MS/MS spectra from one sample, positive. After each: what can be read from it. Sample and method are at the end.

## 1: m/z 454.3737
284.1787:6,283.1749:42 C12H27O7+,239.1489:5 C10H23O6+,177.1124:11 C8H17O4+,133.0861:52 C6H13O3+,89.0597:100 C4H9O2+
Assignment: Likely formula C23H48O7 ([M+NH4]+, ion C23H52NO7+). Likely class: Organooxygen compounds. Retention time: 5.6 min.
Chance of each structure for C23H48O7 [M+NH4]+: CCCCCCCCCCCOCCOCCOCCOCCOCCOCCO 13% | CCCCCCCCCC(C)OCCOCCOCCOCCOCCOCCO (in silico) 11% | CCCCCCC(CCCC)OCCOCCOCCOCCOCCOCCO 3% | CCCCCCCCC(CC)OCCOCCOCCOCCOCCOCCO (in silico) 3% | not listed 70%

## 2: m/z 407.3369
239.1488:30 C10H23O6+,195.1232:24 C8H19O5+,151.0966:9 C6H15O4+,149.0233:8,134.0892:6,133.0862:63,91.8895:7,90.9766:14,89.0597:100,87.0440:5,57.0703:5 C4H9+
Assignment: Level 3: C22H46O6 | [M+H]+ | Laureth-5 or isomer | CCCCCCCCCCCCOCCOCCOCCOCCOCCO The spectrum does not place double bonds or branches. (Organooxygen compounds). Retention time: 5.9 min.

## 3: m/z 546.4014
535.2407:8,403.2326:8 C20H35O8+,291.2320:18 C19H31O2+,247.2055:10 C17H27O+,165.0912:13 C10H13O2+,149.0961:7 C10H13O+,133.0862:48,121.0651:32 C8H9O+,89.0598:100,87.0441:9 C4H7O2+,85.1013:14 C6H13+,78.0286:6,71.0858:37 C5H11+,57.0703:11 C4H9+
Assignment: Likely formula C29H52O8 ([M+NH4]+, ion C29H56NO8+). Likely class: Phenol ethers. Retention time: 5.8 min.
Chance of each structure for C29H52O8 [M+NH4]+: CCCCCCCCCc1ccc(OCCOCCOCCOCCOCCOCCOCCO)cc1 49% | CCCCCCC(C)(C)c1ccc(OCCOCCOCCOCCOCCOCCOCCO)cc1 6% | CCC(C)CCC(CC)c1ccc(OCCOCCOCCOCCOCCOCCOCCO)cc1 5% | CC(C)CCCCCCc1ccc(OCCOCCOCCOCCOCCOCCOCCO)cc1 3% | not listed 37%

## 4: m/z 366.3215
349.2950:20 C19H41O5+ loss of NH3,209.1386:23 C9H21O5+,195.1232:30 C8H19O5+,151.0966:55 C6H15O4+,133.0862:52,99.1171:7 C7H15+,90.9766:8,89.0597:100,85.1013:86 C6H13+,85.0649:8 C5H9O+,83.0857:7 C6H11+,71.0858:81 C5H11+,59.0497:14 C3H7O+,57.0703:67 C4H9+
Assignment: Likely formula C19H40O5 ([M+NH4]+, ion C19H44NO5+). Likely class: Organooxygen compounds. Retention time: 5.7 min.

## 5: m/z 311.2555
311.2555:100 precursor,191.1799:3 C14H23+,151.1485:8 C11H19+,149.1327:3 C11H17+,137.1324:5 C10H17+,123.1170:8 C9H15+,111.1168:6 C8H15+,109.1013:19 C8H13+,97.1012:6 C7H13+,95.0855:8 C7H11+,90.9766:7,83.0857:8 C6H11+,81.0701:4 C6H9+,69.0702:17 C5H9+
Assignment: Likely formula C17H36O3 ([M+Na]+, ion C17H36NaO3+). This ion alone may not settle the call. Retention time: 6.4 min.

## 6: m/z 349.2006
333.2998:9,304.2615:13,219.0648:14 C12H11O4+,185.1539:6 C11H21O2+,151.0966:53 C6H15O4+,150.0270:6,149.0234:100 C8H5O3+,133.0863:10,90.9766:9,89.0597:62,85.1012:23 C6H13+,71.0858:59 C5H11+,71.0494:11 C4H7O+,57.0703:60 C4H9+
Assignment: Likely formula C20H28O5 ([M+H]+, ion C20H29O5+). Retention time: 6.1 min.

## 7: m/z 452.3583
428.0344:6,253.1279:55 C10H21O7+,235.1176:22 C10H19O6+,207.1229:42 C9H19O5+,147.0654:10 C6H11O4+,133.0861:68 C6H13O3+,131.0706:41 C6H11O3+,121.0860:34 C5H13O3+,103.0755:11 C5H11O2+,103.0390:100 C4H7O3+,90.9766:28,89.0597:77 C4H9O2+,87.0441:31 C4H7O2+,59.0496:7 C3H7O+
Assignment: Likely formula C23H46O7 ([M+NH4]+, ion C23H50NO7+). Retention time: 6.3 min.

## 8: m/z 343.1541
164.0788:12,163.0753:100 C10H11O2+,106.0369:5,105.0336:72 C7H5O+
Assignment: The ion is C20H23O5+. Likely class: Benzene and substituted derivatives. Retention time: 5.6 min.

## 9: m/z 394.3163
377.3261:14,209.1020:68 C8H17O6+,195.1234:19 C8H19O5+,191.0918:26 C8H15O5+,163.0963:100 C7H15O4+,149.0236:17,133.0865:26 C6H13O3+,103.0757:25 C5H11O2+,103.0390:59 C4H7O3+,89.0598:39 C4H9O2+,87.0441:71 C4H7O2+,77.0599:13 C3H9O2+,71.0859:24 C5H11+,57.0704:24 C4H9+
Assignment: Likely formula C20H40O6 ([M+NH4]+, ion C20H44NO6+). Retention time: 6.0 min.
Chance of each structure for C20H40O6 [M+NH4]+: CCCCCCCCCCCCOC(=O)COCCOCCOCCO (in silico) 10% | 2-[2-[2-(2-dodecoxyethoxy)ethoxy]ethoxy]acetic acid, CCCCCCCCCCCCOCCOCCOCCOCC(=O)O 4% | not listed 86%

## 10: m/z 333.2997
151.0964:37 C6H15O4+,133.0864:14,128.9535:11,117.0910:10 C6H13O2+,97.1013:8 C7H13+,91.8884:9,89.0598:73,86.1046:8,85.1012:97 C6H13+,80.9482:8,71.0858:100 C5H11+,69.0702:9 C5H9+,59.0496:79 C3H7O+,57.0703:76 C4H9+
Assignment: Likely formula C19H40O4 ([M+H]+, ion C19H41O4+). Retention time: 6.5 min.

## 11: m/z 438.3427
371.1624:42,253.1282:42 C10H21O7+,235.1174:23 C10H19O6+,207.1229:48 C9H19O5+,149.0234:24,133.0862:48 C6H13O3+,131.0705:32 C6H11O3+,125.0962:16 C8H13O+,121.0860:26 C5H13O3+,103.0390:100 C4H7O3+,90.9767:15,89.0597:66 C4H9O2+,87.0441:22 C4H7O2+,71.0858:14 C5H11+
Assignment: Likely formula C22H44O7 ([M+NH4]+, ion C22H48NO7+). Retention time: 5.9 min.

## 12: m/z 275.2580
117.0910:8 C6H13O2+,107.0703:45 C4H11O3+,91.8883:7,90.0631:5,89.0597:74,85.1012:64 C6H13+,71.0858:82 C5H11+,59.0496:81 C3H7O+,58.0737:6,57.0703:100 C4H9+
Assignment: Likely formula C16H34O3 ([M+H]+, ion C16H35O3+). Likely class: Organooxygen compounds. Retention time: 6.1 min.
Chance of each structure for C16H34O3 [M+H]+: 1-(1-decoxypropan-2-yloxy)propan-2-ol, CCCCCCCCCCOCC(C)OCC(C)O 36% | 2-(2-dodecoxyethoxy)ethanol, CCCCCCCCCCCCOCCOCCO 8% | 2-(2-decoxypropoxy)propan-1-ol, CCCCCCCCCCOC(C)COC(C)CO 4% | not listed 52%

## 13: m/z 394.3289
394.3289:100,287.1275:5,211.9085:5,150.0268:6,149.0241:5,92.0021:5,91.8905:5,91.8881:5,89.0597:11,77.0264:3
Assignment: No confident match or formula. Retention time: 5.5 min.

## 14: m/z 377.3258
196.1263:6,195.1231:46 C8H19O5+,177.1124:7,151.0966:10 C6H15O4+,133.0862:43,107.0704:9 C4H11O3+,90.9766:12,90.0631:4,89.0597:100,85.0648:7 C5H9O+,57.0704:6 C4H9+
Assignment: Likely formula C21H44O5 ([M+H]+, ion C21H45O5+). Retention time: 6.3 min.
Chance of each structure for C21H44O5 [M+H]+: 2-[2-[2-(2-tridecoxyethoxy)ethoxy]ethoxy]ethanol, CCCCCCCCCCCCCOCCOCCOCCOCCO 46% | 2-[2-[2-[2-(11-methyldodecoxy)ethoxy]ethoxy]ethoxy]ethanol, CC(C)CCCCCCCCCCOCCOCCOCCOCCO 3% | not listed 51%

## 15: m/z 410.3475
343.2214:5,240.1524:7,239.1488:64 C10H23O6+,195.1230:5 C8H19O5+,177.1124:5,151.0966:7 C6H15O4+,133.0862:78,90.9767:6,89.0597:100,85.1013:6 C6H13+,80.9480:5,71.0858:7 C5H11+,57.0703:7 C4H9+
Assignment: Likely formula C21H44O6 ([M+NH4]+, ion C21H48NO6+). Likely class: Organooxygen compounds. Retention time: 5.6 min.
Chance of each structure for C21H44O6 [M+NH4]+: 2-[2-[2-[2-(2-undecoxyethoxy)ethoxy]ethoxy]ethoxy]ethanol, CCCCCCCCCCCOCCOCCOCCOCCOCCO 43% | CCCCCCCCCC(C)OCCOCCOCCOCCOCCO 19% | CCCCCCCCC(CC)OCCOCCOCCOCCOCCO 6% | not listed 32%

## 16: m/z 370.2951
228.1312:15,227.1278:100 C12H19O4+,166.0946:5,165.0911:66 C10H13O2+,139.0757:10 C8H11O2+,133.0861:23,122.0684:9,121.0650:78 C8H9O+,93.0699:11 C7H9+,90.9766:6,89.0597:43,85.1013:33 C6H13+,71.0858:56 C5H11+,57.0704:30 C4H9+
Assignment: Likely formula C21H36O4 ([M+NH4]+, ion C21H40NO4+). Likely class: Phenol ethers. Retention time: 5.9 min.
Chance of each structure for C21H36O4 [M+NH4]+: CCCCCCC(C)(C)c1ccc(OCCOCCOCCO)cc1 30% | not listed 70%

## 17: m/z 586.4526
575.2357:5,485.1727:5,415.2542:6 C18H39O10+,255.1496:4,246.1214:5,189.0513:5,177.1126:13 C8H17O4+,134.0895:6,133.0862:53 C6H13O3+,103.9259:5,90.0630:8,89.0597:100 C4H9O2+,87.0442:10 C4H7O2+
Assignment: Likely formula C29H60O10 ([M+NH4]+, ion C29H64NO10+). Likely class: Organooxygen compounds. Retention time: 5.6 min.
Chance of each structure for C29H60O10 [M+NH4]+: CCCCCCCCCCCOCCOCCOCCOCCOCCOCCOCCOCCOCCO 17% | CCCCCCCCCC(C)OCCOCCOCCOCCOCCOCCOCCOCCOCCO (in silico) 5% | not listed 78%

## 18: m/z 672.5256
177.1122:10 C8H17O4+,134.0897:4,133.0861:58 C6H13O3+,90.0630:4,89.0597:100 C4H9O2+,87.0440:8 C4H7O2+
Assignment: Likely formula C34H70O11 ([M+NH4]+, ion C34H74NO11+). Retention time: 6.5 min.
Chance of each structure for C34H70O11 [M+NH4]+: CCCCCCCCCCCCCCOCCOCCOCCOCCOCCOCCOCCOCCOCCOCCO 28% | CCCCCCCCCCCCC(C)OCCOCCOCCOCCOCCOCCOCCOCCOCCOCCO (in silico) 5% | not listed 67%

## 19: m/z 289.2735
107.0703:92 C4H11O3+,90.9766:16,89.0597:100,71.0858:7 C5H11+,57.0704:6 C4H9+
Assignment: Likely formula C17H36O3 ([M+H]+, ion C17H37O3+). Retention time: 6.3 min.
Chance of each structure for C17H36O3 [M+H]+: 2-(2-tridecoxyethoxy)ethanol, CCCCCCCCCCCCCOCCOCCO 41% | 2-[2-(11-methyldodecoxy)ethoxy]ethanol, CC(C)CCCCCCCCCCOCCOCCO 4% | not listed 55%

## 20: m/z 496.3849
297.1542:29 C12H25O8+,269.1588:8 C11H25O7+,177.1126:8 C8H17O4+,175.0965:11 C8H15O4+,163.0962:10 C7H15O4+,147.0654:7 C6H11O4+,133.0861:36 C6H13O3+,131.0705:21 C6H11O3+,103.0753:8 C5H11O2+,103.0390:100 C4H7O3+,90.9765:8,89.0597:76 C4H9O2+,87.0440:27 C4H7O2+,59.0497:6 C3H7O+
Assignment: Likely formula C25H50O8 ([M+NH4]+, ion C25H54NO8+). Likely class: Carboxylic acids and derivatives. Retention time: 6.2 min.
Chance of each structure for C25H50O8 [M+NH4]+: CCCCCCCCCCCCCOCCOCCOCCOCCOCCOCC(=O)O 7% | CCCCCCCCCCCCCOC(=O)COCCOCCOCCOCCOCCO (in silico) 3% | not listed 90%

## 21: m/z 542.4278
371.2274:15 C16H35O9+,177.1123:16 C8H17O4+,133.0862:58 C6H13O3+,91.8897:5,90.0632:5,89.0597:100 C4H9O2+
Assignment: Likely formula C27H56O9 ([M+NH4]+, ion C27H60NO9+). Retention time: 5.6 min.
Chance of each structure for C27H56O9 [M+NH4]+: CCCCCCCCCCCOCCOCCOCCOCCOCCOCCOCCOCCO 18% | CCCCCCCCCC(C)OCCOCCOCCOCCOCCOCCOCCOCCO (in silico) 10% | CCCCCCCCC(CC)OCCOCCOCCOCCOCCOCCOCCOCCO (in silico) 4% | not listed 68%

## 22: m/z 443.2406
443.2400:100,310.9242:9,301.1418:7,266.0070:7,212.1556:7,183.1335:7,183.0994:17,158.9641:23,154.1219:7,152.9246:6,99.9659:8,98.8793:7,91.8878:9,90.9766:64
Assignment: Unknown. Retention time: 5.9 min.

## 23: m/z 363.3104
226.9514:5,196.1267:4,195.1231:49 C8H19O5+,177.1123:5,158.9641:13,151.0966:16 C6H15O4+,133.0862:41,107.0703:7 C4H11O3+,90.9766:37,90.0630:4,89.0597:100,80.9479:6
Assignment: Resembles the [M+H]+ spectrum of Triethylene Glycol Monododecyl Ether (CCCCCCCCCCCCOCCOCCOCCO, m/z 319.2843); the precursor differs by +C2H4O. Likely C20H42O5, observed as [M+H]+. The scaffold is a hypothesis. Retention time: 6.0 min.

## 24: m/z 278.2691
261.2430:11 C15H33O3+ loss of NH3,219.0569:16,149.0234:26,121.1013:13 C9H13+,107.0703:17 C4H11O3+,103.0754:26 C5H11O2+,90.9767:54,85.1012:93 C6H13+,83.0857:32 C6H11+,80.9480:85,71.0858:99 C5H11+,69.0703:10 C5H9+,59.0496:41 C3H7O+,57.0704:100 C4H9+
Assignment: Likely formula C15H32O3 ([M+NH4]+, ion C15H36NO3+). Likely class: Organooxygen compounds. Retention time: 5.5 min.
Chance of each structure for C15H32O3 [M+NH4]+: 1-[2-(2-methoxyethoxy)ethoxy]decane, CCCCCCCCCCOCCOCCOC 15% | not listed 85%

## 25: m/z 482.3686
366.1326:8,297.1543:15 C12H25O8+,251.1492:14 C11H23O6+,175.0967:19 C8H15O4+,158.9642:15,133.0861:39 C6H13O3+,131.0704:21 C6H11O3+,103.0753:10 C5H11O2+,103.0390:100 C4H7O3+,90.9766:20,89.0597:95 C4H9O2+,87.0441:37 C4H7O2+,64.9778:16,57.0703:10 C4H9+
Assignment: Likely formula C24H48O8 ([M+NH4]+, ion C24H52NO8+). Retention time: 5.9 min.

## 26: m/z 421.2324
421.2325:100 precursor,322.1472:6,321.1437:38 C12H27NaO6P+,221.0549:18 C6H15NaO5P+,216.9229:3,203.0447:9 C6H13NaO4P+,158.9642:3,149.0236:5,146.9820:65 C2H5NaO4P+,141.0889:3 C6H14NaO2+,90.9767:9,89.0598:3 C4H9O2+,80.9481:6
Assignment: Likely formula C18H39O7P ([M+Na]+, ion C18H39NaO7P+). Likely class: Organic phosphoric acids and derivatives. Retention time: 5.6 min.
Chance of each structure for C18H39O7P [M+Na]+: Tri(butoxyethyl)phosphate, CCCCOCCOP(=O)(OCCOCCCC)OCCOCCCC 17% | not listed 83%

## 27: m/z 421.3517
239.1487:28 C10H23O6+,216.9229:7,195.1230:29 C8H19O5+,177.1124:6,158.9641:6,151.0967:5 C6H15O4+,134.0895:6,133.0861:61,107.0704:5 C4H11O3+,91.0542:6 C7H7+,90.9766:14,90.0631:5,89.0597:100,80.9480:12
Assignment: Likely formula C23H48O6 ([M+H]+, ion C23H49O6+). Likely class: Organooxygen compounds. Retention time: 6.3 min.
Chance of each structure for C23H48O6 [M+H]+: 2-[2-[2-[2-(2-tridecoxyethoxy)ethoxy]ethoxy]ethoxy]ethanol, CCCCCCCCCCCCCOCCOCCOCCOCCOCCO 16% | CCCCCCCCCCCC(C)OCCOCCOCCOCCOCCO (in silico) 8% | not listed 76%

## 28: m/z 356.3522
339.3448:33,338.3416:100 C22H44NO+ loss of H2O,321.3146:44 C22H41O+ loss of H2O + NH3,303.3047:30 C22H39+ loss of 2 H2O + NH3,149.1328:24 C11H17+,135.1170:35 C10H15+,109.1012:29 C8H13+,97.1012:59 C7H13+,95.0855:44 C7H11+,83.0856:63 C6H11+,81.0700:38 C6H9+,71.0858:27 C5H11+,69.0701:50 C5H9+,57.0703:45 C4H9+
Assignment: Likely formula C22H45NO2 ([M+H]+, ion C22H46NO2+). Likely class: Fatty Acyls. Retention time: 6.5 min.

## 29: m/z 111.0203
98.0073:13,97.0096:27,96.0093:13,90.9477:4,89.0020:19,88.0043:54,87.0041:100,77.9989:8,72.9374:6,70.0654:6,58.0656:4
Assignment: Unassigned. Retention time: 6.3 min.

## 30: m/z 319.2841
151.0966:60 C6H15O4+,133.0862:13,119.0858:5,107.0703:5 C4H11O3+,90.0631:4,89.0597:100
Assignment: Neutral formula C18H38O4 ([M+H]+); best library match Triethylene Glycol Monododecyl Ether, SMILES CCCCCCCCCCCCOCCOCCOCCO. The spectrum does not place double bonds or branches. Retention time: 6.0 min.

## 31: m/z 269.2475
191.1797:21 C14H23+ loss of C3H10O2,163.1481:19,149.1326:23,137.1328:36 C10H17+,135.1171:20 C10H15+,127.1119:20 C8H15O+,123.1170:68 C9H15+,121.1013:19 C9H13+,111.1170:28 C8H15+,109.1013:100 C8H13+,95.0856:39 C7H11+,83.0856:31 C6H11+,81.0700:18 C6H9+,69.0702:66 C5H9+
Assignment: The ion is C17H33O2+. Retention time: 5.7 min.

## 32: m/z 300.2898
300.2900:11 precursor,284.2668:5,283.2634:10 C18H35O2+ loss of NH3,209.7533:4,96.9219:4,95.0855:6 C7H11+,91.8881:4,82.9450:4,81.0699:6 C6H9+,80.9481:5,71.0858:4 C5H11+,63.0638:4,62.0604:100 C2H8NO+,57.0703:10 C4H9+
Assignment: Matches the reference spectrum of Palmitoylethanolamide. Formula C18H37NO2, ion [M+H]+, structure CCCCCCCCCCCCCCCC(=O)NCCO. Lipid shorthand: NAE 16:0. Chain, branch and double-bond positions are not determined. Belongs to Organic acids and derivatives > Carboximidic acids and derivatives. Retention time: 6.2 min.

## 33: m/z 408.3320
210.1058:6,209.1021:60 C8H17O6+,191.0915:29 C8H15O5+,163.0964:100 C7H15O4+,107.0703:11 C4H11O3+,103.0755:21 C5H11O2+,103.0390:51 C4H7O3+,99.0805:36 C6H11O+,90.9767:12,89.0597:22,87.0441:71 C4H7O2+,77.0599:21 C3H9O2+,59.0496:27 C3H7O+,57.0703:9 C4H9+
Assignment: Likely formula C21H42O6 ([M+NH4]+, ion C21H46NO6+). Retention time: 6.3 min.
Chance of each structure for C21H42O6 [M+NH4]+: 2-[2-[2-(2-tridecoxyethoxy)ethoxy]ethoxy]acetic acid, CCCCCCCCCCCCCOCCOCCOCCOCC(=O)O 30% | not listed 70%

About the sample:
Mass spectrometer: Q Exactive
Run type: blank
Project: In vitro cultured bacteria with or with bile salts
